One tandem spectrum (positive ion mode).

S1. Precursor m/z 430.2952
430.2997 214
413.2952 193
412.2851 853 C26H38NO3+ (H2O lost)
411.2882 322
394.2744 172 C26H36NO2+ (2 H2O lost)
393.2777 113
358.2370 100 C22H32NO3+ (C4H8O lost)
353.2467 77
340.2264 122 C22H30NO2+ (C4H10O2 lost)
316.2264 75 C20H30NO2+
271.2052 261
270.1929 122
269.1895 413
267.1741 85
253.1948 146
251.1790 108
225.1637 69 C17H21+
215.1104 73
214.1070 999 C10H16NO4+
213.1636 77 C16H21+
182.1172 204 C10H16NO2+
170.1172 291 C9H16NO2+
163.1479 79 C12H19+
161.1322 142 C12H17+
159.1165 81 C12H15+
147.1165 72 C11H15+
145.1009 90 C11H13+
133.1010 72
121.1011 90 C9H13+
119.0854 113 C9H11+
113.0595 221
107.0853 80 C8H11+
95.0854 88 C7H11+
95.0490 70
85.0647 265
67.0543 73
Annotation?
Level 3: C26H39NO4 | [M+H]+ | CCC(C)c1c(O)c(C(=O)C2C3C(C)CC(C)CC3C=CC2C2(C)OC2C)c(O)n1C or isomer. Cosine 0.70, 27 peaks. Retention 6.2 min.

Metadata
Acquired on: Q Exactive
Sample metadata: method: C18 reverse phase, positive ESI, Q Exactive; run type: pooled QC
Title: Chemical and Genetic Fungal Diversity
MassIVE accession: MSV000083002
